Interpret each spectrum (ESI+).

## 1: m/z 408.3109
362.2699[100](C22H36NO3+ loss of C2H6O)  86.0602[52](C4H8NO+)
208.1695[32](C13H22NO+)  98.0600[27](C5H8NO+)
277.2160[24](C18H29O2+)  81.0699[21](C6H9+)
93.0700[20](C7H9+)  95.0854[16](C7H11+)
133.1013[15](C10H13+)  119.0857[14](C9H11+)
259.2054[13](C18H27O+)  105.0699[13](C8H9+)
107.0853[13](C8H11+)  79.0545[12](C6H7+)
145.1013[11](C11H13+)  109.1014[11](C8H13+)
121.1009[10](C9H13+)  91.0540[10](C7H7+)
165.0905[9](C10H13O2+)  97.0646[9](C6H9O+)
123.1167[8](C9H15+)  123.0802[8](C8H11O+)
Identity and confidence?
Ion formula C24H42NO4+; adduct and structure open. It comes off at 13.2 min.

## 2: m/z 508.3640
508.3617[100](C29H50NO6+ (precursor))  310.2371[71](C18H32NO3+)
139.1118[50](C9H15O+)  377.3202[40](C28H41+)
338.2689[37](C20H36NO3+)  154.1228[37](C9H16NO+)
292.2264[34](C18H30NO2+)  170.1176[29](C9H16NO2+)
172.1332[29](C9H18NO2+)  89.0598[27]
97.1013[27](C7H13+)  192.1382[26](C12H18NO+)
109.1013[25](C8H13+)  490.3518[25](C29H48NO5+ loss of H2O)
83.0856[21](C6H11+)  81.0701[21](C6H9+)
80.0497[20](C5H6N+)  124.1121[19](C8H14N+)
107.0855[16](C8H11+)  71.0859[16](C5H11+)
125.0962[16](C8H13O+)  95.0856[15](C7H11+)
What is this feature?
Best ion formula, uncertain: C29H50NO6+. It comes off at 13.4 min.

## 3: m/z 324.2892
81.0700[100](C6H9+)  95.0856[95](C7H11+)
79.0544[62](C6H7+)  93.0700[54](C7H9+)
324.2902[53](C20H38NO2+ (precursor))  97.1013[52](C7H13+)
278.2152[48]  107.0856[47](C8H11+)
109.1014[46](C8H13+)  83.0857[43](C6H11+)
121.1011[31](C9H13+)  108.0890[30]
80.0578[29]  94.0732[28]
105.0698[28](C8H9+)  119.0855[26](C9H11+)
98.1048[24]  91.0542[23](C7H7+)
306.2782[23](C20H36NO+ loss of H2O)  126.0993[23]
133.1012[21](C10H13+)  150.0996[21]
Annotation?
Likely formula C20H37NO2 ([M+H]+, ion C20H38NO2+). It comes off at 13.4 min.

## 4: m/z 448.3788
134.0602[100](C8H8NO+)  386.3786[69](C27H48N+ loss of CH2O3)
404.3892[57](C27H50NO+ loss of CO2)  430.3685[53](C28H48NO2+ loss of H2O)
178.0864[49](C10H12NO2+)  108.0809[42](C7H10N+)
134.0965[37](C9H12N+)  418.1762[26]
80.0497[22](C5H6N+)  120.0809[18](C8H10N+)
164.0708[14](C9H10NO2+)  152.0708[13](C8H10NO2+)
402.3737[13](C27H48NO+ loss of CH2O2)  412.3587[11](C28H46NO+ loss of 2 H2O)
106.0652[10](C7H8N+)  79.0545[9](C6H7+)
160.0758[9](C10H10NO+)  97.1012[8](C7H13+)
83.0857[7](C6H11+)  384.3628[5](C27H46N+ loss of CH2O2 + H2O)
148.1121[5](C10H14N+)  95.0856[4](C7H11+)
Which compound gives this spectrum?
Likely formula C28H49NO3 ([M+H]+, ion C28H50NO3+). It comes off at 13.6 min.

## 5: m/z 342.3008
86.0602[100](C4H8NO+)  104.0706[21](C4H10NO2+)
87.0441[12](C4H7O2+)  342.3016[4](C20H40NO3+ (precursor))
95.0855[3](C7H11+)  71.0858[2](C5H11+)
What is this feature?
GABA-C16:0, C20H39NO3, [M+H]+, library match (level 2). SMILES C(CCCCCCCCCCC)CCCC(=O)NCCCC(=O)O Alternative with the same formula: N-Stearoylglycine. It comes off at 13.9 min.

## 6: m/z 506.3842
506.3843[100](C30H52NO5+ (precursor))  154.1227[17](C9H16NO+)
109.1015[14](C8H13+)  79.0545[13](C6H7+)
93.0700[11](C7H9+)  107.0856[10](C8H11+)
95.0856[7](C7H11+)  97.1013[6](C7H13+)
81.0702[6](C6H9+)  95.0491[6](C6H7O+)
105.0700[5](C8H9+)  149.0959[5](C10H13O+)
91.0543[5](C7H7+)  125.0960[5](C8H13O+)
200.1641[4](C11H22NO2+)  275.2001[4](C18H27O2+)
123.0808[4](C8H11O+)  145.1017[4](C11H13+)
121.1014[3](C9H13+)  163.1114[3](C11H15O+)
200.0903[3]  186.1480[3](C10H20NO2+)
What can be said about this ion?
Ion formula C30H52NO5+; adduct and structure open. It comes off at 14.5 min.

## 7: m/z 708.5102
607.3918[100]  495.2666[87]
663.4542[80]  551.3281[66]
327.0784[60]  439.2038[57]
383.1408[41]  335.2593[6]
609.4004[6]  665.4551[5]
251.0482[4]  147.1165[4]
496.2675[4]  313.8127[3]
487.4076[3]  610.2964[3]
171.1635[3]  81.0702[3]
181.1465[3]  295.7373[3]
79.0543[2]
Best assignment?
No annotation. It comes off at 14.6 min.

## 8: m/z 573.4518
275.2003[100](C18H27O2+)  81.0701[76](C6H9+)
95.0856[76](C7H11+)  93.0699[58](C7H9+)
109.1012[49](C8H13+)  119.0856[48](C9H11+)
79.0545[42](C6H7+)  105.0699[42](C8H9+)
121.1012[39](C9H13+)  107.0855[37](C8H11+)
133.1010[36](C10H13+)  91.0542[34](C7H7+)
131.0856[27](C10H11+)  147.1168[26](C11H15+)
97.1012[22](C7H13+)  293.2117[22](C18H29O3+)
159.1170[21](C12H15+)  135.1172[20](C10H15+)
447.3470[20](C28H47O4+)  173.1328[20](C13H17+)
145.1013[20](C11H13+)  123.1171[19](C9H15+)
Identity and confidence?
Ion formula C36H61O5+; adduct and structure open. It comes off at 14.6 min.

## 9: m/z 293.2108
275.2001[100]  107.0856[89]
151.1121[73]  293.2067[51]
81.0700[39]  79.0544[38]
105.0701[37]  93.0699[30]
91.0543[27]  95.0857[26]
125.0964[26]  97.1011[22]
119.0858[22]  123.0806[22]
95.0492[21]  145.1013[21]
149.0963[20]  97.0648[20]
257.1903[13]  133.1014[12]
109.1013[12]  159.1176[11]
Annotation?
Not annotated. It comes off at 14.7 min.

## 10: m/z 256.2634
256.2636[100](C16H34NO+ (precursor))  84.0809[23](C5H10N+)
70.0654[10](C4H8N+)  83.0859[7](C6H11+)
211.1163[5]  165.1399[5]
165.9481[5]  70.0277[4]
Annotation?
Ion formula C16H34NO+; adduct and structure open. It comes off at 14.8 min.

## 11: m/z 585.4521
585.4525[100](C37H61O5+ (precursor))  81.0701[65](C6H9+)
95.0856[49](C7H11+)  93.0700[48](C7H9+)
133.1012[37](C10H13+)  119.0857[34](C9H11+)
79.0544[34](C6H7+)  121.1012[32](C9H13+)
135.1169[31](C10H15+)  107.0857[31](C8H11+)
109.1012[27](C8H13+)  105.0700[27](C8H9+)
91.0543[26](C7H7+)  145.1014[26](C11H13+)
147.1169[25](C11H15+)  131.0855[23](C10H11+)
159.1172[21](C12H15+)  161.1327[18](C12H17+)
567.4419[17](C37H59O4+ loss of H2O)  173.1324[17](C13H17+)
447.3474[14](C28H47O4+)  149.1327[14](C11H17+)
Annotation?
Ion formula C37H61O5+; adduct and structure open. It comes off at 15.1 min.

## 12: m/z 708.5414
276.2682[100](C19H34N+)  510.4664[47](C35H60NO+)
252.2319[34](C16H30NO+)  528.4778[24](C35H62NO2+)
95.0855[22](C7H11+)  81.0700[20](C6H9+)
259.2417[16](C19H31+)  482.4727[15](C34H60N+)
105.0698[15](C8H9+)  106.0653[14](C7H8N+)
93.0700[14](C7H9+)  133.1012[14](C10H13+)
79.0543[13](C6H7+)  160.0426[13]
119.0857[12](C9H11+)  109.1014[12](C8H13+)
94.0650[11](C6H8N+)  108.0809[11](C7H10N+)
91.0543[11](C7H7+)  83.0858[10](C6H11+)
97.1013[10](C7H13+)  96.0806[10](C6H10N+)
Identity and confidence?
Lipid HexCer 35:4;O2 (C41H73NO8, [M+H]+); chains and positions are not fixed. It comes off at 15.6 min.

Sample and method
Species: Solanum lycopersicum
Acquired on: Q Exactive
Study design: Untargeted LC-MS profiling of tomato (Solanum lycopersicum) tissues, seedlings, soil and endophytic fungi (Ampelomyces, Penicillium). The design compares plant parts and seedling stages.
Extract: methanol-water (1:1)
Method: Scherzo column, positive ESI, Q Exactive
Material: Seedling
Time: 24h
Data set: Tomato Endophyte Positive Mode
